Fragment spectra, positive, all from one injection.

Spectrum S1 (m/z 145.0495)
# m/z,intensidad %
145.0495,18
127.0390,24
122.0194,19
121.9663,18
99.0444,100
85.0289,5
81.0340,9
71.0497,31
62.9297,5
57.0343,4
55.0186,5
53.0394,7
Fragments: 127.0390 C6H7O3+, 99.0444 C5H7O2+, 85.0289 C4H5O2+, 81.0340 C5H5O+, 71.0497 C4H7O+, 53.0394 C4H5+. Ion formula C6H9O4+; adduct and structure open. Confidence 1.00. It comes off at 59 s.

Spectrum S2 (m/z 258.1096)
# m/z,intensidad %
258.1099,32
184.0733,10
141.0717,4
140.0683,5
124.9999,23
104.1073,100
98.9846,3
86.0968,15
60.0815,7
Not annotated. It comes off at 42 s.

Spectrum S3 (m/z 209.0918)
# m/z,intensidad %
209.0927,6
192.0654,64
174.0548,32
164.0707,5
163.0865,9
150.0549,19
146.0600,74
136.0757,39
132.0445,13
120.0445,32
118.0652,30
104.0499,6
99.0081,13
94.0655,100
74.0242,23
Losses: H3N (ammonia) to 192.0654. [M+H]+, C10H12N2O3, Nc1ccccc1C(=O)CC(N)C(=O)O, Kynurenine [level 2] Regioisomers cannot be ruled out by MS2. Compound class: Organic oxygen compounds > Organooxygen compounds. It comes off at 42 s.

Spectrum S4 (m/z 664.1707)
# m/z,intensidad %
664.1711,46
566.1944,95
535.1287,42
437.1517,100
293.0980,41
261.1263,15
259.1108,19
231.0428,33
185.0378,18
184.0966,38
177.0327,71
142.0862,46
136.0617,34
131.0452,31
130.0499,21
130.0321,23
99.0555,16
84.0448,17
Fragments: 566.1944 C25H25FN9O6+, 142.0862 C7H12NO2+. Formula C26H24F3N9O9 ([M+H]+), rings plus double bonds: 18. No structure assigned. It comes off at 50 s.

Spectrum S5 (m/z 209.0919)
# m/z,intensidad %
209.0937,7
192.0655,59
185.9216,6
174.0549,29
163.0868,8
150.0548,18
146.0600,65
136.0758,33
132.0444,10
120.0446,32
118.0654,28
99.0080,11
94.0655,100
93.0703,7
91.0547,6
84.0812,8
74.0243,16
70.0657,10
C10H12N2O3, seen as [M+H]+. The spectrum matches Kynurenine, c1cccc(C(=O)CC(N)C(=O)O)c1N (MSI level 2). Regioisomers cannot be ruled out by MS2. Compound class: Organic oxygen compounds / Organooxygen compounds. It comes off at 64 s.

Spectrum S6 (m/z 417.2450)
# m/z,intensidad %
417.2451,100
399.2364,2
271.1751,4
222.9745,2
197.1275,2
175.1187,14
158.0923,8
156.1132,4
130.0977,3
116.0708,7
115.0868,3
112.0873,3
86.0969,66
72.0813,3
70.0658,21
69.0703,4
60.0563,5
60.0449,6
C17H33N6O6+; most likely C17H32N6O6 as [M+H]+. No structure assigned. Likely class: Polypeptides. Confidence 0.99. It comes off at 61 s.

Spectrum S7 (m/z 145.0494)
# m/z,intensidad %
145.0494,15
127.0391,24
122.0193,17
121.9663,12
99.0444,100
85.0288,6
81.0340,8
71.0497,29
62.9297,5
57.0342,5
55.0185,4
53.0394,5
Ion formula C6H9O4+; adduct and structure open. Confidence 1.00. It comes off at 49 s.

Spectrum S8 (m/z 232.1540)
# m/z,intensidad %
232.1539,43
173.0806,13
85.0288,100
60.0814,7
[M]+ of CAR 4:0, C11H22NO4; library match, given at the level the spectrum supports. Branching and the place of the chain on the backbone are not determined. Belongs to acylcarnitine. It comes off at 59 s.

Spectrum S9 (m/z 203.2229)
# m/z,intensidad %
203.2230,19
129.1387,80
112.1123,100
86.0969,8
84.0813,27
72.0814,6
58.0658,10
Level 2: Spermine | C10H26N4 | [M+H]+ | NCCCNCCCCNCCCN. Class: Organic nitrogen compounds > Organonitrogen compounds. It comes off at 62 s.

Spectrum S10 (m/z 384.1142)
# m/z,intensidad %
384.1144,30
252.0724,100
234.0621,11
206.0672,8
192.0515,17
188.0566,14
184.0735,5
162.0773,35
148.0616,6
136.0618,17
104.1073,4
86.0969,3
S-N6-succinyladenosine, C14H17N5O8, [M+H]+, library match (level 2). SMILES O=C(O)CC(Nc1ncnc2c1ncn2C1OC(CO)C(O)C1O)C(=O)O. Compound class: Nucleosides, nucleotides, and analogues > Purine nucleosides. It comes off at 62 s.

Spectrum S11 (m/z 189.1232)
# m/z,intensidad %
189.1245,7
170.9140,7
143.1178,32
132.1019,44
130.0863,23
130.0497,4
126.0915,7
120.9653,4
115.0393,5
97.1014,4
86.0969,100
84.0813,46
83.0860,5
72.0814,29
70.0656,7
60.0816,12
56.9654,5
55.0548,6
[M+H]+ of C8H16N2O3. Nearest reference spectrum Gly-Ile, CCC(C)C(NC(=O)CN)C(=O)O; the fit is partial, so an isomer is as likely. Class: Carboxylic acids and derivatives. It comes off at 40 s.

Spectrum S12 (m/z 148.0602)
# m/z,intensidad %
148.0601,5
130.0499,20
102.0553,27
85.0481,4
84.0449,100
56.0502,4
Neutral losses: H2O (water) to 130.0499, CH2O2 (formic acid (or H2O + CO)) to 102.0553. [M+H]+ of glutamic acid (C5H9NO4); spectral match. NC(CCC(=O)O)C(=O)O. Class: Organic acids and derivatives > Carboxylic acids and derivatives. It comes off at 39 s.

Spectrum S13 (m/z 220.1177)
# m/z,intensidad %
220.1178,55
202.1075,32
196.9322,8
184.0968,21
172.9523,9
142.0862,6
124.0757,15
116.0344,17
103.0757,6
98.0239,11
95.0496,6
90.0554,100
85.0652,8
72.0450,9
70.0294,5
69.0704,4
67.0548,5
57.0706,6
Neutral formula C9H17NO5 ([M+H]+); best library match pantothenic acid, SMILES CC(C)(CO)C(O)C(=O)NCCC(=O)O. No standard was run, so an isomer is possible. (Organic oxygen compounds > Organooxygen compounds). It comes off at 54 s.

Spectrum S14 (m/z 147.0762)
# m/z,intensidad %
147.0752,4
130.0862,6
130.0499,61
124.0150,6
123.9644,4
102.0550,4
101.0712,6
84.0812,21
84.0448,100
Neutral formula C5H10N2O3 ([M+H]+); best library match Glutamine, SMILES C(=N)(O)CCC(N)C(=O)O. Compound class: Organic acids and derivatives > Carboxylic acids and derivatives. It comes off at 47 s.

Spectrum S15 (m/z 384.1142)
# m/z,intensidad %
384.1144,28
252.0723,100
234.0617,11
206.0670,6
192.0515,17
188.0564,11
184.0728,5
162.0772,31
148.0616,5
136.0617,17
S-N6-succinyladenosine, C14H17N5O8, [M+H]+, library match (level 2). SMILES O=C(O)CC(Nc1ncnc2c1ncn2C1OC(CO)C(O)C1O)C(=O)O A positional isomer or stereoisomer could give the same spectrum. (Purine nucleosides). It comes off at 40 s.

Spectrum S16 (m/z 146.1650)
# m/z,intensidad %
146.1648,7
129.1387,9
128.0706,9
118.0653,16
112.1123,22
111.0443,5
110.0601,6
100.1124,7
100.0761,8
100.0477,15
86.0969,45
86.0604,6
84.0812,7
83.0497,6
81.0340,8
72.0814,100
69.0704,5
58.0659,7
C7H19N3, seen as [M+H]+; assigned to spermidine, NCCCCNCCCN. Likely class: Organonitrogen compounds. Confidence 0.90. It comes off at 63 s.
Chance of each structure for C7H19N3 [M+H]+: spermidine, NCCCCNCCCN 0.90 | not listed 0.10

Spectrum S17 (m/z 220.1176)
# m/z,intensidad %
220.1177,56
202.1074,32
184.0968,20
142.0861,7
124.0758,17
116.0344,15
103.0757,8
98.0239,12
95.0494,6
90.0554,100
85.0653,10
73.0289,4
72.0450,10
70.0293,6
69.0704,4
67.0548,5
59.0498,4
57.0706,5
Level 2: pantothenic acid | C9H17NO5 | [M+H]+ | CC(C)(CO)C(O)C(=O)NCCC(=O)O Stereochemistry is not determined. Class: Organic oxygen compounds > Organooxygen compounds. It comes off at 43 s.

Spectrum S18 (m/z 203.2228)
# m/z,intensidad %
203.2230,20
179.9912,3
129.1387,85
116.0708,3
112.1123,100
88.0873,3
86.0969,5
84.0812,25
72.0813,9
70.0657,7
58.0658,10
C10H26N4, seen as [M+H]+. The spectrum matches Spermine, NCCCNCCCCNCCCN (MSI level 2). Belongs to Organic nitrogen compounds > Organonitrogen compounds. It comes off at 41 s.

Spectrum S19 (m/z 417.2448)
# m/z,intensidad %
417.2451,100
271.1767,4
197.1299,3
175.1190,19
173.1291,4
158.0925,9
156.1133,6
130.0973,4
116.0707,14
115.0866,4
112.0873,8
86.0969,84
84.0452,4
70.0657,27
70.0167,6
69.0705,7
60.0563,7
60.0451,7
Fragments: 86.0969 C5H12N+, 70.0657 C4H8N+. C17H33N6O6+; most likely C17H32N6O6 as [M+H]+. No structure assigned. Likely class: Polypeptides. Confidence 0.99. It comes off at 50 s.

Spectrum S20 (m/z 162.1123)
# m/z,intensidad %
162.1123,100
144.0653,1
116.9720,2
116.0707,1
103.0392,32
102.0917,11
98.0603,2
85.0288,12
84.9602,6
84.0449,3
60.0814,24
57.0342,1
Ion formula C7H16NO3+; adduct and structure open. Likely class: Organonitrogen compounds. Confidence 1.00. It comes off at 47 s.

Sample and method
Species: Golden Syrian hamster
Acquired on: Q Exactive Plus
Study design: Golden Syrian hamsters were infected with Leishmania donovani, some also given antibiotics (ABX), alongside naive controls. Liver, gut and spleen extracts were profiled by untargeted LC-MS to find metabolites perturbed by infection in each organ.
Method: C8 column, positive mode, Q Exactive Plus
Treatment: no antibiotics
Material: liver
Health: infected with Leishmania donovani
Data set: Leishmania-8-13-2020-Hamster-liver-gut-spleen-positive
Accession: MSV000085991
